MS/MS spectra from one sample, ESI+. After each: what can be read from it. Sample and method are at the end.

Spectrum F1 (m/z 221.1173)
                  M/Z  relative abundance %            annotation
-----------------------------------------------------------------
               91.055                     1               C7H7+
              105.070                     1
              107.086                     2              C8H11+
              109.065                     2              C7H9O+
              117.070                     1
              119.086                     1
              121.065                     5              C8H9O+
              121.101                     1
              133.101                     1
              135.080                    25
              137.060                     1             C8H9O2+
              149.096                    24
              157.101                     1
              161.096                     3            C11H13O+
              163.075                     1           C10H11O2+
              175.112                     2            C12H15O+
              179.107                     1           C11H15O2+
              203.106                     1           C13H15O2+
              221.117                   100           precursor
Result: The ion is C13H17O3+. It comes off at 7.0 min.

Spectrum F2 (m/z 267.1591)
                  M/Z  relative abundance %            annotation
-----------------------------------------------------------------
               83.086                    43              C6H11+
               95.050                    33              C6H7O+
               95.086                    28              C7H11+
               97.065                    26              C6H9O+
               99.044                    43             C5H7O2+
              107.086                    54              C8H11+
              109.065                    46              C7H9O+
              109.101                    24              C8H13+
              111.081                    33             C7H11O+
              113.060                    56             C6H9O2+
              119.086                    35              C9H11+
              121.101                    56
              123.081                    55
              139.075                    38            C8H11O2+
              145.101                    24
              147.117                    32             C11H15+
              149.096                    33
              151.075                    27            C9H11O2+
              153.091                    34            C9H13O2+
              161.132                    40             C12H17+
              163.075                    28           C10H11O2+
              163.112                    38            C11H15O+
              165.127                    22            C11H17O+
              167.107                    28           C10H15O2+
              179.143                    27            C12H19O+
              189.127                    51            C13H17O+
              191.107                    35           C12H15O2+
              193.086                    27           C11H13O3+
              207.138                    40           C13H19O2+
              209.117                    33           C12H17O3+
              221.117                    64           C13H17O3+
              221.153                    70           C14H21O2+
              225.148                   100           C13H21O3+
              231.138                    29           C15H19O2+
              249.149                    83           C15H21O3+
              267.159                    65           precursor
Result: The ion is C15H23O4+. It comes off at 7.1 min.

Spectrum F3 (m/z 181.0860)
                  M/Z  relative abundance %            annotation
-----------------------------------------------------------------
               79.055                     6               C6H7+
               81.070                     4               C6H9+
               83.050                    11              C5H7O+
               91.055                     4               C7H7+
               93.070                    13               C7H9+
               95.050                    11              C6H7O+
               95.086                     5              C7H11+
               97.065                     7              C6H9O+
               99.045                    10             C5H7O2+
              105.070                     4               C8H9+
              107.049                     3              C7H7O+
              107.086                    17              C8H11+
              108.057                     5
              109.065                     5              C7H9O+
              111.081                     3
              117.070                     3
              119.086                     3
              121.065                    11              C8H9O+
              121.101                    28
              123.081                    33
              125.060                    27             C7H9O2+
              135.081                    73
              135.117                     9
              139.075                     5            C8H11O2+
              139.112                     4
              145.101                     6
              153.091                     4            C9H13O2+
              163.075                    14           C10H11O2+
              163.112                    37
              181.086                   100           precursor
Result: The ion is C10H13O3+. It comes off at 7.2 min.

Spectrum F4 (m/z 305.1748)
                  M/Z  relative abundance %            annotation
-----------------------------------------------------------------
               83.050                    29              C5H7O+
               95.050                    16              C6H7O+
               99.045                    84             C5H7O2+
              107.086                    47              C8H11+
              109.065                    24              C7H9O+
              111.081                    19             C7H11O+
              119.086                    16              C9H11+
              121.101                    16
              123.081                    16
              125.096                    82             C8H13O+
              135.081                    23
              145.101                    25
              149.096                    25
              151.075                    22            C9H11O2+
              159.117                    18             C12H15+
              161.096                    24            C11H13O+
              163.075                    29           C10H11O2+
              177.091                    20           C11H13O2+
              181.086                    27           C10H13O3+
              187.112                    29            C13H15O+
              201.127                    29            C14H17O+
              203.070                    20           C12H11O3+
              205.122                    18           C13H17O2+
              211.112                    18            C15H15O+
              227.143                    18            C16H19O+
              229.122                    32           C15H17O2+
              245.153                    30           C16H21O2+
              247.133                    34           C15H19O3+
              259.133                    21           C16H19O3+
              259.169                    38           C17H23O2+
              263.127                    63           C15H19O4+
              263.163                    20
              269.153                    29           C18H21O2+
              287.128                    30
              287.164                    98           C18H23O3+
              305.174                   100           precursor
Result: The ion is C18H25O4+. It comes off at 7.2 min.

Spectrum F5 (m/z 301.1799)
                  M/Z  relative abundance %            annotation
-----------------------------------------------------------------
               83.050                    16              C5H7O+
               91.055                    10               C7H7+
               93.070                    34               C7H9+
               95.050                    31              C6H7O+
              105.070                    10               C8H9+
              107.086                    28              C8H11+
              109.065                    14              C7H9O+
              111.081                    38             C7H11O+
              119.086                    13              C9H11+
              121.065                    38              C8H9O+
              121.101                    39
              123.044                    10             C7H7O2+
              123.081                    14
              125.096                    13             C8H13O+
              127.075                    10            C7H11O2+
              131.086                    27             C10H11+
              135.080                    41
              147.080                    22            C10H11O+
              149.060                     8             C9H9O2+
              149.096                   100
              153.091                    94            C9H13O2+
              157.101                     9             C12H13+
              159.117                     8             C12H15+
              163.075                    10           C10H11O2+
              171.117                    13             C13H15+
              175.112                    11            C12H15O+
              179.107                    13           C11H15O2+
              189.127                     9            C13H17O+
              199.112                    17            C14H15O+
              205.122                    28           C13H17O2+
              213.127                    10            C15H17O+
              217.122                    11           C14H17O2+
              219.138                    10           C14H19O2+
              245.117                     8           C15H17O3+
              283.169                    14           C19H23O2+
              301.179                    72           precursor
Result: The ion is C19H25O3+. It comes off at 7.1 min.

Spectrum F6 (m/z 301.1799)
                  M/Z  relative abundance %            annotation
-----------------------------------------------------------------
               83.050                    14              C5H7O+
               91.055                     8               C7H7+
               93.070                    30               C7H9+
               95.050                    25              C6H7O+
              105.070                     9               C8H9+
              107.086                    25              C8H11+
              109.065                    13              C7H9O+
              111.081                    36             C7H11O+
              119.086                    14              C9H11+
              121.065                    29              C8H9O+
              121.101                    37
              123.081                    12
              125.096                    14             C8H13O+
              127.076                    10            C7H11O2+
              131.086                    23             C10H11+
              133.101                     8
              135.081                    32
              147.081                    20            C10H11O+
              149.096                   100
              153.091                    98            C9H13O2+
              157.101                     9             C12H13+
              159.117                     8             C12H15+
              161.096                     8            C11H13O+
              171.117                    12             C13H15+
              175.112                    11            C12H15O+
              179.107                     8           C11H15O2+
              189.127                     9            C13H17O+
              199.112                    18            C14H15O+
              205.122                    22           C13H17O2+
              213.127                    10            C15H17O+
              217.122                    14           C14H17O2+
              219.138                    12           C14H19O2+
              245.117                     9           C15H17O3+
              255.174                     8            C18H23O+
              283.169                    15           C19H23O2+
              301.180                    78           precursor
Result: The ion is C19H25O3+. It comes off at 7.2 min.

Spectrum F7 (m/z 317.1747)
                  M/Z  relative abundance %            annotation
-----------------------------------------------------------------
               83.050                    12              C5H7O+
               93.070                     8               C7H9+
              107.086                     7              C8H11+
              109.065                     6              C7H9O+
              115.039                     7             C5H7O3+
              119.086                     7              C9H11+
              121.065                    36              C8H9O+
              121.101                     9
              123.080                     7
              127.075                    10            C7H11O2+
              133.101                     7
              135.080                    23
              139.075                     7            C8H11O2+
              145.101                     7
              147.080                     6            C10H11O+
              149.096                    22
              159.117                    13             C12H15+
              161.096                     8            C11H13O+
              163.075                     6           C10H11O2+
              173.096                     6            C12H13O+
              183.117                     7             C14H15+
              187.112                    30            C13H15O+
              191.106                     7           C12H15O2+
              197.132                     9             C15H17+
              201.127                    22            C14H17O+
              203.143                    10            C14H19O+
              205.122                    31           C13H17O2+
              215.107                    12           C14H15O2+
              215.142                     9            C15H19O+
              225.127                    11            C16H17O+
              243.138                    42           C16H19O2+
              253.158                    12            C18H21O+
              257.153                     8           C17H21O2+
              271.169                    33           C18H23O2+
              299.164                    19           C19H23O3+
              317.174                   100           precursor
Result: The ion is C19H25O4+. It comes off at 7.1 min.

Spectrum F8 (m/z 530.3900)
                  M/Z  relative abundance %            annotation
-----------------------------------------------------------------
               87.045                     4             C4H7O2+
               89.060                    43             C4H9O2+
               99.081                     3
              101.060                    20             C5H9O2+
              101.097                     3
              103.076                   100            C5H11O2+
              115.076                    10            C6H11O2+
              117.055                     3
              117.091                    35            C6H13O2+
              147.102                    30            C7H15O3+
              161.117                    38            C8H17O3+
              175.133                    11            C9H19O3+
              205.143                    16           C10H21O4+
              219.159                    11           C11H23O4+
              233.175                     3
              263.185                     5           C13H27O5+
              513.364                     5          C25H53O10+
Result: Likely formula C25H52O10 ([M+NH4]+, ion C25H56NO10+). Class: Organooxygen compounds. It comes off at 7.2 min.

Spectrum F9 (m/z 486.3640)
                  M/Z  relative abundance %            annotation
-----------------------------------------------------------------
               95.050                     4
               99.081                     3
              101.060                    12             C5H9O2+
              101.097                     3
              103.076                   100            C5H11O2+
              115.076                     9            C6H11O2+
              117.055                     5             C5H9O3+
              117.091                    43            C6H13O2+
              131.071                     4            C6H11O3+
              161.117                    40            C8H17O3+
              175.133                    16            C9H19O3+
              219.159                    11           C11H23O4+
              233.175                     6           C12H25O4+
              426.315                     4
              469.337                     7           C23H49O9+
Result: Likely formula C23H48O9 ([M+NH4]+, ion C23H52NO9+). It comes off at 7.2 min.

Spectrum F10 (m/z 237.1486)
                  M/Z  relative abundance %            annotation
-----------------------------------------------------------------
               83.050                     6              C5H7O+
               93.070                     4               C7H9+
               95.049                     6              C6H7O+
               95.086                     4
              105.070                     5               C8H9+
              107.086                    36              C8H11+
              109.029                     6             C6H5O2+
              109.065                     6              C7H9O+
              109.101                     7              C8H13+
              117.070                     4               C9H9+
              119.086                     5              C9H11+
              121.101                    45
              123.080                    39
              131.085                     6             C10H11+
              133.101                     6
              135.080                   100
              135.116                     4             C10H15+
              137.096                    12             C9H13O+
              138.104                     5
              145.101                     4
              147.117                     7             C11H15+
              149.096                     6
              149.132                     7             C11H17+
              159.117                     5             C12H15+
              161.096                     4            C11H13O+
              163.075                    85           C10H11O2+
              163.111                     4
              163.148                     5             C12H19+
              173.132                     8             C13H17+
              177.091                     7           C11H13O2+
              177.127                     8            C12H17O+
              179.106                     6           C11H15O2+
              191.107                     6           C12H15O2+
              191.143                    30            C13H19O+
              219.138                    28           C14H19O2+
              237.148                    12           precursor
Result: Likely formula C14H20O3 ([M+H]+, ion C14H21O3+). Class: Prenol lipids. It comes off at 7.1 min.

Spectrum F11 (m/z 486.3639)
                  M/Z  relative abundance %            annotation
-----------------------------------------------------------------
               99.081                     3
              101.060                    17             C5H9O2+
              101.097                     4             C6H13O+
              103.076                   100            C5H11O2+
              115.076                    14            C6H11O2+
              117.091                    62            C6H13O2+
              131.070                     5            C6H11O3+
              161.117                    50            C8H17O3+
              175.133                    19            C9H19O3+
              219.159                    24           C11H23O4+
              233.175                     6           C12H25O4+
              277.201                     6
              469.337                    10           C23H49O9+
Result: Likely formula C23H48O9 ([M+NH4]+, ion C23H52NO9+). It comes off at 7.1 min.

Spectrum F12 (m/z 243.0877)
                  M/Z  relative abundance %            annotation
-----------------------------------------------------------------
              145.076                     1
              172.087                    17           C10H10N3+
              190.097                     1
              198.066                     3           C11H8N3O+
              200.082                     5          C11H10N3O+
              216.077                    16         C11H10N3O2+
              243.087                   100           precursor
Result: Putatively lumichrome (C12H10N4O2, [M+H]+): Cc1cc2nc3[nH]c(=O)[nH]c(=O)c3nc2cc1C A positional isomer or stereoisomer could give the same spectrum. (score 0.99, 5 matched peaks). It comes off at 7.0 min.

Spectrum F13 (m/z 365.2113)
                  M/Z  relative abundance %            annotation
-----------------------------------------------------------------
               83.050                    18              C5H7O+
               95.050                    38              C6H7O+
              107.086                    14              C8H11+
              109.065                    20              C7H9O+
              111.081                    25             C7H11O+
              121.065                    17              C8H9O+
              127.075                    17            C7H11O2+
              135.080                    23
              143.085                    13             C11H11+
              153.091                    53            C9H13O2+
              157.101                    38             C12H13+
              159.080                    24            C11H11O+
              169.101                    12             C13H13+
              171.117                    24             C13H15+
              173.096                    13            C12H13O+
              181.101                    12             C14H13+
              183.117                    14             C14H15+
              185.096                    15            C13H13O+
              187.112                    15            C13H15O+
              195.117                    34             C15H15+
              197.096                    14            C14H13O+
              199.112                    55            C14H15O+
              200.119                    28           C14H16O+•
              205.122                    18           C13H17O2+
              211.112                    61            C15H15O+
              212.119                    12           C15H16O+•
              213.127                   100            C15H17O+
              219.137                    14           C14H19O2+
              221.133                    12             C17H17+
              223.112                    15            C16H15O+
              239.143                    19            C17H19O+
              263.143                    15            C19H19O+
              283.169                    13           C19H23O2+
              307.169                    12           C21H23O2+
              347.200                    15
              365.211                    57           precursor
Result: The ion is C24H29O3+. It comes off at 7.0 min.

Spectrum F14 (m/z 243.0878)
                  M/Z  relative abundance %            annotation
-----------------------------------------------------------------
              145.076                     1
              172.087                    17           C10H10N3+
              190.097                     1
              198.066                     3           C11H8N3O+
              200.082                     5          C11H10N3O+
              216.077                    16         C11H10N3O2+
              218.092                     1
              243.088                   100           precursor
Result: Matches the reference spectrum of lumichrome. Formula C12H10N4O2, ion [M+H]+, structure Cc1cc2nc3[nH]c(=O)[nH]c(=O)c3nc2cc1C. Isomers are not excluded. (Pteridines and derivatives). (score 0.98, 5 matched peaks). It comes off at 7.2 min.

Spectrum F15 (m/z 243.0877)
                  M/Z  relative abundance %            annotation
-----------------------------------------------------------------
              145.076                     1
              170.071                     1
              172.087                    16           C10H10N3+
              190.097                     1
              198.066                     3           C11H8N3O+
              200.082                     5          C11H10N3O+
              216.077                    15         C11H10N3O2+
              243.087                   100           precursor
Result: [M+H]+, C12H10N4O2, Cc1cc2nc3[nH]c(=O)[nH]c(=O)c3nc2cc1C, lumichrome [level 2]. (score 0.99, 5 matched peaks). It comes off at 7.1 min.

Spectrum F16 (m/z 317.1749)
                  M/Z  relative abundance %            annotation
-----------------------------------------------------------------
               81.071                    17               C6H9+
               83.050                    20              C5H7O+
               93.070                    15               C7H9+
               95.050                    23              C6H7O+
              107.086                    17              C8H11+
              109.065                    16              C7H9O+
              119.086                    16              C9H11+
              121.065                    29              C8H9O+
              121.101                    15
              123.081                    18
              127.076                    22            C7H11O2+
              135.081                    28
              137.096                    15             C9H13O+
              145.101                    16
              147.080                    15            C10H11O+
              149.096                    21
              159.081                    16            C11H11O+
              159.117                    18             C12H15+
              161.096                    17            C11H13O+
              163.075                    15           C10H11O2+
              173.096                    36            C12H13O+
              183.117                    16             C14H15+
              187.112                    31            C13H15O+
              191.107                    18           C12H15O2+
              201.127                    19            C14H17O+
              205.122                    24           C13H17O2+
              215.107                    17           C14H15O2+
              215.143                    24            C15H19O+
              217.122                    17           C14H17O2+
              239.143                    15            C17H19O+
              243.137                    33           C16H19O2+
              253.159                    16            C18H21O+
              257.154                    45           C17H21O2+
              271.169                    32           C18H23O2+
              299.164                    41           C19H23O3+
              317.175                   100           precursor
Result: The ion is C19H25O4+. It comes off at 7.2 min.
Structure candidates for C19H24O4 [M+H]+, most likely first: CC12CC(=O)C3C(CCC4=CC(=O)CCC43C)C1CC(O)C2=O (6%); CC12CC(=O)C3C(CCC45OC4C(=O)CCC35C)C1CCC2=O (4%); something else (90%)

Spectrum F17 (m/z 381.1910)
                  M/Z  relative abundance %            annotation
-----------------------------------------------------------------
               81.072                    22
               95.051                    19
              105.072                    20
              107.087                    28
              109.067                    36
              109.103                    29
              119.087                    22
              121.103                    31
              123.081                    31
              133.101                    21
              137.060                    29             C8H9O2+
              137.096                    22             C9H13O+
              145.101                    43
              149.096                    36
              151.075                    45            C9H11O2+
              159.117                    49             C12H15+
              161.096                    20            C11H13O+
              163.112                    34            C11H15O+
              175.112                    22            C12H15O+
              177.091                    23           C11H13O2+
              177.127                    23            C12H17O+
              187.112                    22            C13H15O+
              193.086                    50           C11H13O3+
              205.122                    28           C13H17O2+
              221.081                    32           C12H13O4+
              239.091                   100           C12H15O5+
              281.154                    37           C19H21O2+
              283.169                    32           C19H23O2+
              299.164                    54           C19H23O3+
              301.180                    94           C19H25O3+
              309.148                    54           C20H21O3+
              317.175                    55           C19H25O4+
              327.159                   100           C20H23O4+
              335.185                    29           C19H27O5+
              345.169                    77           C20H25O5+
              363.180                    76           C20H27O6+
Result: Ion C20H29O7+; neutral C20H28O7, RDBE 7; structure open. It comes off at 7.1 min.

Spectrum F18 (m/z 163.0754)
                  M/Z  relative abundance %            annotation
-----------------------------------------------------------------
               79.055                     6               C6H7+
               81.034                     1
               91.055                    20               C7H7+
               93.070                     6               C7H9+
               95.050                    10              C6H7O+
              103.055                     2               C8H7+
              105.070                     4               C8H9+
              107.049                     4              C7H7O+
              107.086                    16              C8H11+
              109.029                     2             C6H5O2+
              109.065                     2              C7H9O+
              115.054                     3               C9H7+
              117.070                    15               C9H9+
              119.049                    14              C8H7O+
              121.065                    30              C8H9O+
              135.080                    42
              145.065                     7             C10H9O+
              145.101                     1
              163.075                   100           precursor
Result: The ion is C10H11O2+. It comes off at 7.1 min.

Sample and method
Study organism: Bacillariophyta
MS platform: Q Exactive
Study design: The design appears to include several culture groups (coded 1, 2 and C) with blanks and a pooled QC.
Preparation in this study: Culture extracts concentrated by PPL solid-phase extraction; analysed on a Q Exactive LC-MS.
Extract: PPL solid-phase extraction
Study: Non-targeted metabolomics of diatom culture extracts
